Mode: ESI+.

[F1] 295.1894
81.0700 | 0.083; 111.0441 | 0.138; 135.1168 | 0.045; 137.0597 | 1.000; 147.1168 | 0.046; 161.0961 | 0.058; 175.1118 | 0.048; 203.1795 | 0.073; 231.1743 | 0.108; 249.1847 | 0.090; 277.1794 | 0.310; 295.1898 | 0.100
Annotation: Likely formula C17H26O4 ([M+H]+, ion C17H27O4+). Retention time: 3.5 min.
Fragment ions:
81.0700 C6H9+
111.0441 C6H7O2+
135.1168 C10H15+
137.0597 C8H9O2+
147.1168 C11H15+
161.0961 C11H13O+
175.1118 C12H15O+
203.1795 C15H23+ (C2H4O4 lost)
231.1743 C16H23O+ (CH2O2 + H2O lost)
249.1847 C16H25O2+ (CH2O2 lost)
277.1794 C17H25O3+ (H2O lost)
295.1898 C17H27O4+ precursor

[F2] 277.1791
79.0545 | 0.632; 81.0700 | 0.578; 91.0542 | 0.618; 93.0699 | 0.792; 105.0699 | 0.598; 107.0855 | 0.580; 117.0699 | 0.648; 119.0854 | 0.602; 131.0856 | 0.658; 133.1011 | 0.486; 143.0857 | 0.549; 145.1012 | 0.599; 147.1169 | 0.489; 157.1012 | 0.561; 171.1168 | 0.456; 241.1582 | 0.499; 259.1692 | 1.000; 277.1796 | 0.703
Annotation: Composition C17H25O3+; not identified further. Retention time: 3.4 min.
Fragment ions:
79.0545 C6H7+
81.0700 C6H9+
91.0542 C7H7+
93.0699 C7H9+
105.0699 C8H9+
107.0855 C8H11+
117.0699 C9H9+
119.0854 C9H11+
131.0856 C10H11+
133.1011 C10H13+
143.0857 C11H11+
145.1012 C11H13+
147.1169 C11H15+
157.1012 C12H13+
171.1168 C13H15+
241.1582 C17H21O+ (2 H2O lost)
259.1692 C17H23O2+ (H2O lost)
277.1796 C17H25O3+ precursor

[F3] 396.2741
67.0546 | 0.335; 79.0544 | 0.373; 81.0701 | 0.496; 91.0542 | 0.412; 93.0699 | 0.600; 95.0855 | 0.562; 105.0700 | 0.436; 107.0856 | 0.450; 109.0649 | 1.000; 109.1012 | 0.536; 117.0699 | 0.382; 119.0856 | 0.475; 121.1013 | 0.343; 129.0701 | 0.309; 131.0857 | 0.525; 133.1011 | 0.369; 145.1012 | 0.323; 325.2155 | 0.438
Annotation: Likely formula C22H34O5 ([M+NH4]+, ion C22H38NO5+). Retention time: 3.2 min.
Candidates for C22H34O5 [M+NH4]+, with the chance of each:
CC(=O)OCC1=CC(=O)CC2C1(C)CCC(C)C2(C)CCC(C)CC(=O)O: 11%
something else: 89%
Fragment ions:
67.0546 C5H7+
79.0544 C6H7+
81.0701 C6H9+
91.0542 C7H7+
93.0699 C7H9+
95.0855 C7H11+
105.0700 C8H9+
107.0856 C8H11+
109.0649 C7H9O+
109.1012 C8H13+
117.0699 C9H9+
119.0856 C9H11+
121.1013 C9H13+
129.0701 C10H9+
131.0857 C10H11+
133.1011 C10H13+
145.1012 C11H13+
325.2155 C22H29O2+ (H9NO3 lost)

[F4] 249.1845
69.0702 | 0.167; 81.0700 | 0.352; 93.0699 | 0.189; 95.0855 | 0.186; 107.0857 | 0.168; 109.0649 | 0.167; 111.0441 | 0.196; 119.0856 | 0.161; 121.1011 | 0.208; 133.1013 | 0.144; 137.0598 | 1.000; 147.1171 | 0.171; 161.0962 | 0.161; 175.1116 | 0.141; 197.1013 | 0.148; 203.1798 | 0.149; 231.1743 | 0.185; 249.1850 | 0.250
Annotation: Composition C16H25O2+; not identified further. Retention time: 3.5 min.
Fragment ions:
69.0702 C5H9+
81.0700 C6H9+
93.0699 C7H9+
95.0855 C7H11+
107.0857 C8H11+
109.0649 C7H9O+
111.0441 C6H7O2+
119.0856 C9H11+
121.1011 C9H13+
133.1013 C10H13+
137.0598 C8H9O2+
147.1171 C11H15+
161.0962 C11H13O+ (C5H12O lost)
175.1116 C12H15O+ (C4H10O lost)
203.1798 C15H23+ (CH2O2 lost)
231.1743 C16H23O+ (H2O lost)
249.1850 C16H25O2+ precursor

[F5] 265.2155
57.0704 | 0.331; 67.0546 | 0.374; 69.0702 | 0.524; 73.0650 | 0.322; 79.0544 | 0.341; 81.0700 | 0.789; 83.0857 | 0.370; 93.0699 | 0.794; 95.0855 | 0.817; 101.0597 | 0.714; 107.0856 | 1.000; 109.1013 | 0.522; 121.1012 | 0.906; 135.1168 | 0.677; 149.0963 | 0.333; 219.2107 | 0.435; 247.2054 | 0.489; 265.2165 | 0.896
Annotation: Composition C17H29O2+; not identified further. Likely class: Fatty Acyls. Retention time: 3.4 min.
Fragment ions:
57.0704 C4H9+
67.0546 C5H7+
69.0702 C5H9+
73.0650 C4H9O+
79.0544 C6H7+
81.0700 C6H9+
83.0857 C6H11+
93.0699 C7H9+
95.0855 C7H11+
101.0597 C5H9O2+
107.0856 C8H11+
109.1013 C8H13+
121.1012 C9H13+
135.1168 C10H15+
149.0963 C10H13O+
219.2107 C16H27+ (CH2O2 lost)
247.2054 C17H27O+ (H2O lost)
265.2165 C17H29O2+ precursor

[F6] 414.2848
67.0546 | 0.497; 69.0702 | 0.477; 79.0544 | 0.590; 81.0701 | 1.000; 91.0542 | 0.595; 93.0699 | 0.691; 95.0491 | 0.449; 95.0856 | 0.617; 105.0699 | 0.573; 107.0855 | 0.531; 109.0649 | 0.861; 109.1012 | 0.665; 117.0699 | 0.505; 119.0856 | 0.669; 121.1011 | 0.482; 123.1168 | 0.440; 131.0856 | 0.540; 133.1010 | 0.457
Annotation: Composition C22H40NO6+; not identified further. Retention time: 3.1 min.
Fragment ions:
67.0546 C5H7+
69.0702 C5H9+
79.0544 C6H7+
81.0701 C6H9+
91.0542 C7H7+
93.0699 C7H9+
95.0491 C6H7O+
95.0856 C7H11+
105.0699 C8H9+
107.0855 C8H11+
109.0649 C7H9O+
109.1012 C8H13+
117.0699 C9H9+
119.0856 C9H11+
121.1011 C9H13+
123.1168 C9H15+
131.0856 C10H11+
133.1010 C10H13+

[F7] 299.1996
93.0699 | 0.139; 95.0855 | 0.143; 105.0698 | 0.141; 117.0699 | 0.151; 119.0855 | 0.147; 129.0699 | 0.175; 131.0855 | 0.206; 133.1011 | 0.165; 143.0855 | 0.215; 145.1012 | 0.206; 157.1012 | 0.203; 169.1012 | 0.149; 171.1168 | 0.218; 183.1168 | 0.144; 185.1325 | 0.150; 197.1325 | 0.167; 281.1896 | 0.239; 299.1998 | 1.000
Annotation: Composition C20H27O2+; not identified further. Retention time: 3.3 min.
Fragment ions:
93.0699 C7H9+
95.0855 C7H11+
105.0698 C8H9+
117.0699 C9H9+
119.0855 C9H11+
129.0699 C10H9+
131.0855 C10H11+
133.1011 C10H13+
143.0855 C11H11+
145.1012 C11H13+
157.1012 C12H13+
169.1012 C13H13+
171.1168 C13H15+
183.1168 C14H15+
185.1325 C14H17+
197.1325 C15H17+
281.1896 C20H25O+ (H2O lost)
299.1998 C20H27O2+ precursor

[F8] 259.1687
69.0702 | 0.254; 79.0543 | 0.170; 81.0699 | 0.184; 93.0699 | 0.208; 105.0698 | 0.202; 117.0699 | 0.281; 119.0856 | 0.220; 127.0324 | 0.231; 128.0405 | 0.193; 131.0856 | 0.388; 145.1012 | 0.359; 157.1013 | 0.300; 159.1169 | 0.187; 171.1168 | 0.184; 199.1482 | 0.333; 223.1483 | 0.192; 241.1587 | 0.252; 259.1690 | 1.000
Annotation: Composition C17H23O2+; not identified further. Possibly an in-source product of F2. Retention time: 3.3 min.
Fragment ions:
69.0702 C5H9+
79.0543 C6H7+
81.0699 C6H9+
93.0699 C7H9+
105.0698 C8H9+
117.0699 C9H9+
119.0856 C9H11+
131.0856 C10H11+
145.1012 C11H13+
157.1013 C12H13+
159.1169 C12H15+
171.1168 C13H15+ (C4H8O2 lost)
199.1482 C15H19+ (C2H4O2 lost)
223.1483 C17H19+ (2 H2O lost)
241.1587 C17H21O+ (H2O lost)
259.1690 C17H23O2+ precursor

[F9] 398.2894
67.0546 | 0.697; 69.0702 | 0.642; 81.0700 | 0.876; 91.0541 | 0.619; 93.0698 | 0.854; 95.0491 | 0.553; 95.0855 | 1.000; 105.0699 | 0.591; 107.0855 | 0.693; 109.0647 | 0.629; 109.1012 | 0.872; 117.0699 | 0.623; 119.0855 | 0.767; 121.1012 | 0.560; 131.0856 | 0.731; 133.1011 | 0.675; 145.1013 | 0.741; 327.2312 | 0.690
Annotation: Likely formula C22H36O5 ([M+NH4]+, ion C22H40NO5+). Retention time: 3.1 min.
Fragment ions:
67.0546 C5H7+
69.0702 C5H9+
81.0700 C6H9+
91.0541 C7H7+
93.0698 C7H9+
95.0491 C6H7O+
95.0855 C7H11+
105.0699 C8H9+
107.0855 C8H11+
109.0647 C7H9O+
109.1012 C8H13+
117.0699 C9H9+
119.0855 C9H11+
121.1012 C9H13+
131.0856 C10H11+
133.1011 C10H13+
145.1013 C11H13+
327.2312 C22H31O2+ (H9NO3 lost)

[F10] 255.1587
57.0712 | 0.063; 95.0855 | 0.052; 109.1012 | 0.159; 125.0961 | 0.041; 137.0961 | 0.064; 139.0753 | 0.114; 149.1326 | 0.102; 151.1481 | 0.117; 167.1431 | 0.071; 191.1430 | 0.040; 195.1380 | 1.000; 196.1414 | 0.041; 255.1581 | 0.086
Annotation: Likely formula C14H22O4 ([M+H]+, ion C14H23O4+). Retention time: 3.4 min.
Fragment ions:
95.0855 C7H11+
109.1012 C8H13+
125.0961 C8H13O+
137.0961 C9H13O+
139.0753 C8H11O2+
149.1326 C11H17+
151.1481 C11H19+
167.1431 C11H19O+ (C3H4O3 lost)
191.1430 C13H19O+ (CH2O2 + H2O lost)
195.1380 C12H19O2+ (C2H4O2 lost)
255.1581 C14H23O4+ precursor

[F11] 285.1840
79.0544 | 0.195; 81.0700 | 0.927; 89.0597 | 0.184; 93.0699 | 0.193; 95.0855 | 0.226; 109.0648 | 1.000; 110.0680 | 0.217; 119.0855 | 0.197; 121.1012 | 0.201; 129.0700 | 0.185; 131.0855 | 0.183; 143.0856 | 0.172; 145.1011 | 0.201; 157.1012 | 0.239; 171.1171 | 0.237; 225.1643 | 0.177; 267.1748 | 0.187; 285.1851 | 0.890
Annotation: Composition C19H25O2+; not identified further. Retention time: 3.3 min.
Fragment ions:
79.0544 C6H7+
81.0700 C6H9+
93.0699 C7H9+
95.0855 C7H11+
109.0648 C7H9O+
119.0855 C9H11+
121.1012 C9H13+
129.0700 C10H9+
131.0855 C10H11+
143.0856 C11H11+
145.1011 C11H13+
157.1012 C12H13+
171.1171 C13H15+
225.1643 C17H21+ (C2H4O2 lost)
267.1748 C19H23O+ (H2O lost)
285.1851 C19H25O2+ precursor

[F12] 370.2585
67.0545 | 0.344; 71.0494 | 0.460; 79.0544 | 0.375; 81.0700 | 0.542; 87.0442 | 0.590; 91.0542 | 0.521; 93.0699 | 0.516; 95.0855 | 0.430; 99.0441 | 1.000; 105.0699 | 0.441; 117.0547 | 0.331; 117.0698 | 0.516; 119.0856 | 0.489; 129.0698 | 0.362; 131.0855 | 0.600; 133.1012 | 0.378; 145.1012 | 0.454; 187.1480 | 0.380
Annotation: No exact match. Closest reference: 7-hydroxy-1,4a-dimethyl-9-oxo-7-propan-2-yl-2,3,4,4b,5,6,10,10a-octahydrophenanthrene-1-carboxylic acid, CC(C)C1(O)C=C2C(=O)CC3C(C)(C(=O)O)CCCC3(C)C2CC1 ([M+NH4]+ 352.2482), shifted by +18.0106 (+H2O). 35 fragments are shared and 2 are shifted. Ion formula C20H36NO5+. The formula is firmer than the structure. Retention time: 3.3 min.
Fragment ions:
67.0545 C5H7+
71.0494 C4H7O+
79.0544 C6H7+
81.0700 C6H9+
87.0442 C4H7O2+
91.0542 C7H7+
93.0699 C7H9+
95.0855 C7H11+
105.0699 C8H9+
117.0698 C9H9+
119.0856 C9H11+
129.0698 C10H9+
131.0855 C10H11+
133.1012 C10H13+
145.1012 C11H13+

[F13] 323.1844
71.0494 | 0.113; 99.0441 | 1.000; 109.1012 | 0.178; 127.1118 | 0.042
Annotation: Composition C18H27O5+; not identified further. Retention time: 3.1 min.
Fragment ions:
71.0494 C4H7O+
99.0441 C5H7O2+
109.1012 C8H13+
127.1118 C8H15O+

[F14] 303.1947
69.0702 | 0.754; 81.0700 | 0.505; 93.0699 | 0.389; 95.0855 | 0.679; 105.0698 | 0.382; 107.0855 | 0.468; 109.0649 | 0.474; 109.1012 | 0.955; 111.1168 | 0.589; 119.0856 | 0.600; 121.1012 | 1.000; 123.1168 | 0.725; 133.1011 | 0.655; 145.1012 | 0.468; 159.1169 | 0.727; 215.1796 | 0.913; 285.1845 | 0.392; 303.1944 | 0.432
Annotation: Composition C19H27O3+; not identified further. Retention time: 3.2 min.
Fragment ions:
69.0702 C5H9+
81.0700 C6H9+
93.0699 C7H9+
95.0855 C7H11+
105.0698 C8H9+
107.0855 C8H11+
109.0649 C7H9O+
109.1012 C8H13+
111.1168 C8H15+
119.0856 C9H11+
121.1012 C9H13+
123.1168 C9H15+
133.1011 C10H13+
145.1012 C11H13+
159.1169 C12H15+
215.1796 C16H23+ (C3H4O3 lost)
285.1845 C19H25O2+ (H2O lost)
303.1944 C19H27O3+ precursor

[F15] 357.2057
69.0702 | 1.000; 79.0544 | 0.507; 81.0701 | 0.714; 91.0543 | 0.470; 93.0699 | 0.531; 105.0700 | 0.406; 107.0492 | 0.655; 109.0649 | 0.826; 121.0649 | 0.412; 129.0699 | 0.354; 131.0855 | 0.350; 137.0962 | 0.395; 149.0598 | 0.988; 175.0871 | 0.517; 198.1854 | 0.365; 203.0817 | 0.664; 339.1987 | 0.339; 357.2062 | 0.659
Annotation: Composition C22H29O4+; not identified further. Retention time: 3.1 min.
Fragment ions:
69.0702 C5H9+
79.0544 C6H7+
81.0701 C6H9+
91.0543 C7H7+
93.0699 C7H9+
105.0700 C8H9+
107.0492 C7H7O+
109.0649 C7H9O+
121.0649 C8H9O+
129.0699 C10H9+
131.0855 C10H11+
137.0962 C9H13O+
149.0598 C9H9O2+
357.2062 C22H29O4+ precursor

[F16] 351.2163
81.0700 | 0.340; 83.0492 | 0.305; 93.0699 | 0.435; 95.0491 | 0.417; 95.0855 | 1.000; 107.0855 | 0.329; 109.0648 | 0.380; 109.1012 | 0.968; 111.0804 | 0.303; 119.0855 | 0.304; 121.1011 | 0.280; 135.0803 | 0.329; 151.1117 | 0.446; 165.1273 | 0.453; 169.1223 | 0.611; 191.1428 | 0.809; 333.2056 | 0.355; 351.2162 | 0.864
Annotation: Composition C20H31O5+; not identified further. Retention time: 3.3 min.
Fragment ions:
81.0700 C6H9+
83.0492 C5H7O+
93.0699 C7H9+
95.0491 C6H7O+
95.0855 C7H11+
107.0855 C8H11+
109.0648 C7H9O+
109.1012 C8H13+
111.0804 C7H11O+
119.0855 C9H11+
121.1011 C9H13+
135.0803 C9H11O+
151.1117 C10H15O+
165.1273 C11H17O+
169.1223 C10H17O2+
191.1428 C13H19O+
333.2056 C20H29O4+ (H2O lost)
351.2162 C20H31O5+ precursor

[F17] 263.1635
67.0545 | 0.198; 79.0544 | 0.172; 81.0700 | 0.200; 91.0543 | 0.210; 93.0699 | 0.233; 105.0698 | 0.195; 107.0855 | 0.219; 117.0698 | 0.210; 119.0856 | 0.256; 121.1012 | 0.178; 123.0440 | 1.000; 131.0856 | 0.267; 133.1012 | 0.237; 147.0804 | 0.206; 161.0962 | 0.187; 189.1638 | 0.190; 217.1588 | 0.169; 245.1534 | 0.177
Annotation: Precursor ion composition C16H23O3+; no structure assigned. Retention time: 3.3 min.
Fragment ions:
67.0545 C5H7+
79.0544 C6H7+
81.0700 C6H9+
91.0543 C7H7+
93.0699 C7H9+
105.0698 C8H9+
107.0855 C8H11+
117.0698 C9H9+
119.0856 C9H11+
121.1012 C9H13+
123.0440 C7H7O2+
131.0856 C10H11+
133.1012 C10H13+
147.0804 C10H11O+
161.0962 C11H13O+
189.1638 C14H21+ (C2H2O3 lost)
217.1588 C15H21O+ (CH2O2 lost)
245.1534 C16H21O2+ (H2O lost)

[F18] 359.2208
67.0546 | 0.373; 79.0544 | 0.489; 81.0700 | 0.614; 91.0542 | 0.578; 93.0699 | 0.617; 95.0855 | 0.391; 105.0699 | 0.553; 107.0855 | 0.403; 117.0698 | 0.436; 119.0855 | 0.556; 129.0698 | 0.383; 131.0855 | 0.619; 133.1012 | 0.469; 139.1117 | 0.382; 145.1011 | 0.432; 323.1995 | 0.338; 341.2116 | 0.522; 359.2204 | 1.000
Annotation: Composition C22H31O4+; not identified further. Retention time: 3.3 min.
Fragment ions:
67.0546 C5H7+
79.0544 C6H7+
81.0700 C6H9+
91.0542 C7H7+
93.0699 C7H9+
95.0855 C7H11+
105.0699 C8H9+
107.0855 C8H11+
117.0698 C9H9+
119.0855 C9H11+
129.0698 C10H9+
131.0855 C10H11+
133.1012 C10H13+
139.1117 C9H15O+
145.1011 C11H13+
323.1995 C22H27O2+ (2 H2O lost)
341.2116 C22H29O3+ (H2O lost)
359.2204 C22H31O4+ precursor

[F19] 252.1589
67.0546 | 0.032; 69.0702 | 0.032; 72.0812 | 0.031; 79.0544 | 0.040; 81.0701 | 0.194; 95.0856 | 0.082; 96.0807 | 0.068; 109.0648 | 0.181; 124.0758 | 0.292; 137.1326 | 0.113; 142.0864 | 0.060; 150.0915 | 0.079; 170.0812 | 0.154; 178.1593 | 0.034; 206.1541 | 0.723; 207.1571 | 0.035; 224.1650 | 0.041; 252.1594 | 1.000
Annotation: Best ion formula, uncertain: C14H22NO3+. Retention time: 3.4 min.
Candidates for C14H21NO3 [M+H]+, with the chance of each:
14-hydroxy-14-azadispiro[5.1.58.26]pentadecane-7,15-dione, O=C1N(O)C2(CCCCC2)C(=O)C12CCCCC2: 10%
something else: 90%
Fragment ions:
67.0546 C5H7+
69.0702 C5H9+
72.0812 C4H10N+
79.0544 C6H7+
81.0701 C6H9+
95.0856 C7H11+
96.0807 C6H10N+
109.0648 C7H9O+
124.0758 C7H10NO+
137.1326 C10H17+
142.0864 C7H12NO2+
150.0915 C9H12NO+
170.0812 C8H12NO3+ (C6H10 lost)
178.1593 C12H20N+ (C2H2O3 lost)
206.1541 C13H20NO+ (CH2O2 lost)
224.1650 C13H22NO2+ (CO lost)
252.1594 C14H22NO3+ precursor

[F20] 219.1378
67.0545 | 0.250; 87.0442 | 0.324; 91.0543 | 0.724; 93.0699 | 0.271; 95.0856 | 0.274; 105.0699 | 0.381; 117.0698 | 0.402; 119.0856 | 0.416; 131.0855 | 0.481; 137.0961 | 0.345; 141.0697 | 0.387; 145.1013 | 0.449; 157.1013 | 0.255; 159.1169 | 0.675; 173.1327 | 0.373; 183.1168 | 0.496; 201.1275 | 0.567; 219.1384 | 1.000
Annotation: Composition C14H19O2+; not identified further. Retention time: 3.1 min.
Fragment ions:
67.0545 C5H7+
87.0442 C4H7O2+
91.0543 C7H7+
93.0699 C7H9+
95.0856 C7H11+
105.0699 C8H9+
117.0698 C9H9+
119.0856 C9H11+
131.0855 C10H11+ (C4H8O2 lost)
137.0961 C9H13O+ (C5H6O lost)
141.0697 C11H9+ (C3H10O2 lost)
145.1013 C11H13+ (C3H6O2 lost)
157.1013 C12H13+ (C2H6O2 lost)
159.1169 C12H15+ (C2H4O2 lost)
173.1327 C13H17+ (CH2O2 lost)
183.1168 C14H15+ (2 H2O lost)
201.1275 C14H17O+ (H2O lost)
219.1384 C14H19O2+ precursor

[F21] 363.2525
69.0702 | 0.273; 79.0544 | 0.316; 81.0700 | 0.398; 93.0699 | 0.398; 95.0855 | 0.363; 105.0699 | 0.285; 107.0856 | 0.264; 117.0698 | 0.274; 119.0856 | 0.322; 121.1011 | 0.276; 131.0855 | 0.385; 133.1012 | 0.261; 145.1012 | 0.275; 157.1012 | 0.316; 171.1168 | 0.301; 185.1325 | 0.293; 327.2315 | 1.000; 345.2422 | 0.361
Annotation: Composition C22H35O4+; not identified further. Retention time: 3.3 min.
Fragment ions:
69.0702 C5H9+
79.0544 C6H7+
81.0700 C6H9+
93.0699 C7H9+
95.0855 C7H11+
105.0699 C8H9+
107.0856 C8H11+
117.0698 C9H9+
119.0856 C9H11+
121.1011 C9H13+
131.0855 C10H11+
133.1012 C10H13+
145.1012 C11H13+
157.1012 C12H13+
171.1168 C13H15+
185.1325 C14H17+
327.2315 C22H31O2+ (2 H2O lost)
345.2422 C22H33O3+ (H2O lost)

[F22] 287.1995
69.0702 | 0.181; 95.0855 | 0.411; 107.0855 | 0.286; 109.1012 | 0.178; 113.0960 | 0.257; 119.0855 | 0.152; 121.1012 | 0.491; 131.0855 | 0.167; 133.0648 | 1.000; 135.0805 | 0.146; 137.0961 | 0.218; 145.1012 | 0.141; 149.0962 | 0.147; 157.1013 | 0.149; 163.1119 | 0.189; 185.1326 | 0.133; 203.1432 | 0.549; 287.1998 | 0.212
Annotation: Composition C19H27O2+; not identified further. Retention time: 3.1 min.
Fragment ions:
69.0702 C5H9+
95.0855 C7H11+
107.0855 C8H11+
109.1012 C8H13+
113.0960 C7H13O+
119.0855 C9H11+
121.1012 C9H13+
131.0855 C10H11+
133.0648 C9H9O+
135.0805 C9H11O+
137.0961 C9H13O+
145.1012 C11H13+
149.0962 C10H13O+
157.1013 C12H13+
163.1119 C11H15O+
185.1326 C14H17+
203.1432 C14H19O+ (C5H8O lost)
287.1998 C19H27O2+ precursor

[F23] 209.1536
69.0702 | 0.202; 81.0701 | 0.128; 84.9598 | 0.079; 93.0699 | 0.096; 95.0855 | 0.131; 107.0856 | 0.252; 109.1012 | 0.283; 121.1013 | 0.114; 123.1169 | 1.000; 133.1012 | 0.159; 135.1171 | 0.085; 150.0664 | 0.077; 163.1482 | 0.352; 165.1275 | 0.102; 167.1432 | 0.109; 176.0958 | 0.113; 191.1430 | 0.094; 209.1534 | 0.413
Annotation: Composition C13H21O2+; not identified further. Retention time: 3.4 min.
Fragment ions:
69.0702 C5H9+
81.0701 C6H9+
93.0699 C7H9+
95.0855 C7H11+
107.0856 C8H11+
109.1012 C8H13+
121.1013 C9H13+ (C4H8O2 lost)
123.1169 C9H15+ (C4H6O2 lost)
133.1012 C10H13+ (C3H8O2 lost)
135.1171 C10H15+ (C3H6O2 lost)
163.1482 C12H19+ (CH2O2 lost)
165.1275 C11H17O+ (C2H4O lost)
167.1432 C11H19O+ (C2H2O lost)
191.1430 C13H19O+ (H2O lost)
209.1534 C13H21O2+ precursor

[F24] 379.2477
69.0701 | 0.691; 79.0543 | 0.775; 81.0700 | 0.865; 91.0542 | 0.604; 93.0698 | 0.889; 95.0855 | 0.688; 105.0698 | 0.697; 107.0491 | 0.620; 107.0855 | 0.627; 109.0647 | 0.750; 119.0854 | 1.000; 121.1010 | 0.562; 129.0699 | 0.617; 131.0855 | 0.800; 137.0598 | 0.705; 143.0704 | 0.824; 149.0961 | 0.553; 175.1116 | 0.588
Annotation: Likely formula C22H34O5 ([M+H]+, ion C22H35O5+). Retention time: 3.2 min.
Fragment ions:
69.0701 C5H9+
79.0543 C6H7+
81.0700 C6H9+
91.0542 C7H7+
93.0698 C7H9+
95.0855 C7H11+
105.0698 C8H9+
107.0491 C7H7O+
107.0855 C8H11+
109.0647 C7H9O+
119.0854 C9H11+
121.1010 C9H13+
129.0699 C10H9+
131.0855 C10H11+
137.0598 C8H9O2+
143.0704 C7H11O3+
149.0961 C10H13O+
175.1116 C12H15O+

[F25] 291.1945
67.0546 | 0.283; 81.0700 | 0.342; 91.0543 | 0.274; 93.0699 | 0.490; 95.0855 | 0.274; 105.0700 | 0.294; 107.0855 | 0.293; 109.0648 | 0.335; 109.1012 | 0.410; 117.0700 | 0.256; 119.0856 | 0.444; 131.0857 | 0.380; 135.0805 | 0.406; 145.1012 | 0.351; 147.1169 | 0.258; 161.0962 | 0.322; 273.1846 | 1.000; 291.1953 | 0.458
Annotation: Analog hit: FA 18:2;O3 | [M+H-2H2O]+ | delta -2.0157 | -H2. (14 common, 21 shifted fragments) Ion formula C18H27O3+. The link is tentative. Retention time: 3.2 min.
Fragment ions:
67.0546 C5H7+
81.0700 C6H9+
91.0543 C7H7+
93.0699 C7H9+
95.0855 C7H11+
105.0700 C8H9+
107.0855 C8H11+
109.0648 C7H9O+
109.1012 C8H13+
117.0700 C9H9+
119.0856 C9H11+
131.0857 C10H11+
135.0805 C9H11O+
145.1012 C11H13+
147.1169 C11H15+
161.0962 C11H13O+
273.1846 C18H25O2+ (H2O lost)
291.1953 C18H27O3+ precursor

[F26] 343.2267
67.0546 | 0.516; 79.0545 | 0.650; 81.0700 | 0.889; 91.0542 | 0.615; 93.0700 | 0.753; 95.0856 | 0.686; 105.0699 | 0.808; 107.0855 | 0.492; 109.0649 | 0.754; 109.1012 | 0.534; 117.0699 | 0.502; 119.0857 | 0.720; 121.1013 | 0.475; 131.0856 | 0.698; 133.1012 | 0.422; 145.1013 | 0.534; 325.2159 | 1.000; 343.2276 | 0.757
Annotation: Composition C22H31O3+; not identified further. Retention time: 3.2 min.
Fragment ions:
67.0546 C5H7+
79.0545 C6H7+
81.0700 C6H9+
91.0542 C7H7+
93.0700 C7H9+
95.0856 C7H11+
105.0699 C8H9+
107.0855 C8H11+
109.0649 C7H9O+
109.1012 C8H13+
117.0699 C9H9+
119.0857 C9H11+
121.1013 C9H13+
131.0856 C10H11+
133.1012 C10H13+
145.1013 C11H13+
325.2159 C22H29O2+ (H2O lost)
343.2276 C22H31O3+ precursor

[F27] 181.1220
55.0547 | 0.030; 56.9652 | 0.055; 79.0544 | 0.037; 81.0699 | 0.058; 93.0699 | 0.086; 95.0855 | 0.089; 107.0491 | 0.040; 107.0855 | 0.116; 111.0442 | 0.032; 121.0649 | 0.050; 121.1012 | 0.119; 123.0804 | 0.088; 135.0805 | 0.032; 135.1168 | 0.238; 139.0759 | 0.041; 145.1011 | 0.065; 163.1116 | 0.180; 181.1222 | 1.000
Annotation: Level 3: C11H16O2 | [M+H]+ | Dihydroactinidiolide or isomer | C1(C)(C)CCCC2(C)OC(=O)C=C12. (Organoheterocyclic compounds / Benzofurans). Retention time: 3.2 min.
Fragment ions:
55.0547 C4H7+
79.0544 C6H7+
81.0699 C6H9+
93.0699 C7H9+ (C4H8O2 lost)
95.0855 C7H11+ (C4H6O2 lost)
107.0491 C7H7O+ (C4H10O lost)
107.0855 C8H11+ (C3H6O2 lost)
111.0442 C6H7O2+ (C5H10 lost)
121.0649 C8H9O+ (C3H8O lost)
121.1012 C9H13+ (C2H4O2 lost)
123.0804 C8H11O+ (C3H6O lost)
135.1168 C10H15+ (CH2O2 lost)
139.0759 C8H11O2+ (C3H6 lost)
145.1011 C11H13+ (2 H2O lost)
163.1116 C11H15O+ (H2O lost)
181.1222 C11H17O2+ precursor

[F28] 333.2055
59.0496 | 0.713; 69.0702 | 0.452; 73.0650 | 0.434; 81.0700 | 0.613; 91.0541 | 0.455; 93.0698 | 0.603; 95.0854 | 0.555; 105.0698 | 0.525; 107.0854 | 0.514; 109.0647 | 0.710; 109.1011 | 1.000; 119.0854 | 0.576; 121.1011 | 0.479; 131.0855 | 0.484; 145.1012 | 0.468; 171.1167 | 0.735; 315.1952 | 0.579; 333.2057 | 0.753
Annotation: Composition C20H29O4+; not identified further. Retention time: 3.2 min.
Fragment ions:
59.0496 C3H7O+
69.0702 C5H9+
73.0650 C4H9O+
81.0700 C6H9+
91.0541 C7H7+
93.0698 C7H9+
95.0854 C7H11+
105.0698 C8H9+
107.0854 C8H11+
109.0647 C7H9O+
109.1011 C8H13+
119.0854 C9H11+
121.1011 C9H13+
131.0855 C10H11+
145.1012 C11H13+
171.1167 C13H15+
315.1952 C20H27O3+ (H2O lost)
333.2057 C20H29O4+ precursor

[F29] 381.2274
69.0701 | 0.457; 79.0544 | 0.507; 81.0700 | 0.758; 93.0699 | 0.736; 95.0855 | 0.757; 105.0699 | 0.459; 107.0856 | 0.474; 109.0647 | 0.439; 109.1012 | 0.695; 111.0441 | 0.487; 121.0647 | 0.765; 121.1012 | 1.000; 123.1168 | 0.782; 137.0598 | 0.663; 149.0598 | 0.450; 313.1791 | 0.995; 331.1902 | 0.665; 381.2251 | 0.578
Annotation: Composition C21H33O6+; not identified further. Retention time: 3.4 min.
Fragment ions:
69.0701 C5H9+
79.0544 C6H7+
81.0700 C6H9+
93.0699 C7H9+
95.0855 C7H11+
105.0699 C8H9+
107.0856 C8H11+
109.0647 C7H9O+
109.1012 C8H13+
111.0441 C6H7O2+
121.0647 C8H9O+
121.1012 C9H13+
123.1168 C9H15+
137.0598 C8H9O2+
149.0598 C9H9O2+
313.1791 C20H25O3+ (CH8O3 lost)
331.1902 C20H27O4+ (CH6O2 lost)
381.2251 C21H33O6+ precursor

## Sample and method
Source given for the study: environmental samples
Mass spectrometer: Q Exactive
Preparation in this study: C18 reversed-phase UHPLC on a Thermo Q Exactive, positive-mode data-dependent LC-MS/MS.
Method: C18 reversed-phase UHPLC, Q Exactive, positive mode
Title: EMP 500 Metabolomics
